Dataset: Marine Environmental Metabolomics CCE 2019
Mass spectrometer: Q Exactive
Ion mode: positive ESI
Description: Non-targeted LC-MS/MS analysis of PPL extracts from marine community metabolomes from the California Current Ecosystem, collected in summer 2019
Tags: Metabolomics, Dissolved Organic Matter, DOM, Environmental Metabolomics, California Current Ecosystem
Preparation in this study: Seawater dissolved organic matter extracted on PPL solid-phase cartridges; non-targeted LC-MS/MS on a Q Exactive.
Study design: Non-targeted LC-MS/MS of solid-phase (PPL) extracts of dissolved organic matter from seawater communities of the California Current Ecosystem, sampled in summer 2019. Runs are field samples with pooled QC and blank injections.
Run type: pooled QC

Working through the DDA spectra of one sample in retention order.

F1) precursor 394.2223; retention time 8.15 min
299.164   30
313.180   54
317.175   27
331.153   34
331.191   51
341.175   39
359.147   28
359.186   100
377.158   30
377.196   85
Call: Ion C21H32NO6+, likely [M+NH4]+ of C21H28O6; structure open. Confidence 0.99.
Assigned peaks: 299.164: C19H23O3+ | 317.175: C19H25O4+ | 331.191: C20H27O4+ | 341.175: C21H25O4+ | 359.186: C21H27O5+ | 377.196: C21H29O6+

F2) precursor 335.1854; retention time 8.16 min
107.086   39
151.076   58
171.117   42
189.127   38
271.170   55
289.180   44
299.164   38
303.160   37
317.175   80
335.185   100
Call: Composition C19H27O5+; not identified further. Confidence 0.99.
Assigned peaks: 107.086: C8H11+ | 151.076: C9H11O2+ | 171.117: C13H15+ | 189.127: C13H17O+ | 271.170: C18H23O2+ | 299.164: C19H23O3+ | 303.160: C18H23O4+ | 317.175: C19H25O4+ | 335.185: C19H27O5+ (precursor)

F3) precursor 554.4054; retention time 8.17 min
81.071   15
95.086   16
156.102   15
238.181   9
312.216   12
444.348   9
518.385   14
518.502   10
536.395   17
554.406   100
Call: Ion C31H56NO7+, likely [M+H]+ of C31H55NO7; structure open. Confidence 0.84.
Assigned peaks: 81.071: C6H9+ | 95.086: C7H11+ | 156.102: C8H14NO2+ | 238.181: C14H24NO2+ | 444.348: C28H46NO3+ | 518.385: C31H52NO5+ | 536.395: C31H54NO6+ | 554.406: C31H56NO7+ (precursor)

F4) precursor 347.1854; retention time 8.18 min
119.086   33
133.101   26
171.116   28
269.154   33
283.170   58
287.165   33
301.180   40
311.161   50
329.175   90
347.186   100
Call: Composition C20H27O5+; not identified further. Confidence 1.00.
Assigned peaks: 119.086: C9H11+ | 171.116: C13H15+ | 269.154: C18H21O2+ | 283.170: C19H23O2+ | 287.165: C18H23O3+ | 301.180: C19H25O3+ | 329.175: C20H25O4+ | 347.186: C20H27O5+ (precursor)

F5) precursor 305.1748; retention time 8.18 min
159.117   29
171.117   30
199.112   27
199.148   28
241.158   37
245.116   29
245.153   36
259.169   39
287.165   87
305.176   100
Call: Composition C18H25O4+; not identified further. Confidence 1.00.
Assigned peaks: 159.117: C12H15+ | 171.117: C13H15+ | 199.112: C14H15O+ | 199.148: C15H19+ | 259.169: C17H23O2+ | 287.165: C18H23O3+ | 305.176: C18H25O4+ (precursor)

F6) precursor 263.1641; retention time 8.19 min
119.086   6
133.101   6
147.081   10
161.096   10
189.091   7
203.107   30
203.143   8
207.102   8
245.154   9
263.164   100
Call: Composition C16H23O3+; not identified further. Confidence 1.00.
Assigned peaks: 119.086: C9H11+ | 147.081: C10H11O+ | 161.096: C11H13O+ | 189.091: C12H13O2+ | 203.107: C13H15O2+ | 203.143: C14H19O+ | 207.102: C12H15O3+ | 245.154: C16H21O2+ | 263.164: C16H23O3+ (precursor)

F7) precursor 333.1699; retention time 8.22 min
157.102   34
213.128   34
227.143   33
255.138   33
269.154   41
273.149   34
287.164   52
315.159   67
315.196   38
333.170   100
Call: Composition C19H25O5+; not identified further. Confidence 1.00.
Assigned peaks: 157.102: C12H13+ | 213.128: C15H17O+ | 227.143: C16H19O+ | 255.138: C17H19O2+ | 269.154: C18H21O2+ | 273.149: C17H21O3+ | 287.164: C18H23O3+ | 315.159: C19H23O4+ | 333.170: C19H25O5+ (precursor)

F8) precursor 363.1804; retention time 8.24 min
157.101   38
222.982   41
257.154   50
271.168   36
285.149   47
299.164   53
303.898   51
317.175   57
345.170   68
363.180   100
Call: Composition C20H27O6+; not identified further. Confidence 1.00.
Assigned peaks: 157.101: C12H13+ | 257.154: C17H21O2+ | 285.149: C18H21O3+ | 299.164: C19H23O3+ | 317.175: C19H25O4+ | 345.170: C20H25O5+ | 363.180: C20H27O6+ (precursor)

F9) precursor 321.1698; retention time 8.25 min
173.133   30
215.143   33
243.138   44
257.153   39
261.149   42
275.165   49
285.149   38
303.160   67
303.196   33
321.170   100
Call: Ion C18H25O5+, likely [M+H]+ of C18H24O5; structure open. Confidence 0.88.
Assigned peaks: 173.133: C13H17+ | 215.143: C15H19O+ | 243.138: C16H19O2+ | 261.149: C16H21O3+ | 275.165: C17H23O3+ | 285.149: C18H21O3+ | 303.160: C18H23O4+ | 321.170: C18H25O5+ (precursor)

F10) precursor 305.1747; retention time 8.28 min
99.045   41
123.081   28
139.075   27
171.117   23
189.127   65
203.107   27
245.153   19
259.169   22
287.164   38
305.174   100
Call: Composition C18H25O4+; not identified further. Confidence 1.00.
Assigned peaks: 99.045: C5H7O2+ | 123.081: C8H11O+ | 139.075: C8H11O2+ | 171.117: C13H15+ | 189.127: C13H17O+ | 203.107: C13H15O2+ | 245.153: C16H21O2+ | 305.174: C18H25O4+ (precursor)

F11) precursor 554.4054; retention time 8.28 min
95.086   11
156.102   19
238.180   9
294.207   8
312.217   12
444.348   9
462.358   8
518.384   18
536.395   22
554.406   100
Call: Ion C31H56NO7+, likely [M+H]+ of C31H55NO7; structure open. Confidence 0.89.
Assigned peaks: 95.086: C7H11+ | 156.102: C8H14NO2+ | 238.180: C14H24NO2+ | 294.207: C17H28NO3+ | 312.217: C17H30NO4+ | 444.348: C28H46NO3+ | 462.358: C28H48NO4+ | 518.384: C31H52NO5+ | 536.395: C31H54NO6+ | 554.406: C31H56NO7+ (precursor)

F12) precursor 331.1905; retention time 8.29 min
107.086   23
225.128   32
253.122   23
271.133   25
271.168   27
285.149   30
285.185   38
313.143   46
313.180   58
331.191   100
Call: Composition C20H27O4+; not identified further. Confidence 1.00.
Assigned peaks: 107.086: C8H11+ | 225.128: C16H17O+ | 271.133: C17H19O3+ | 285.149: C18H21O3+ | 313.180: C20H25O3+ | 331.191: C20H27O4+ (precursor)
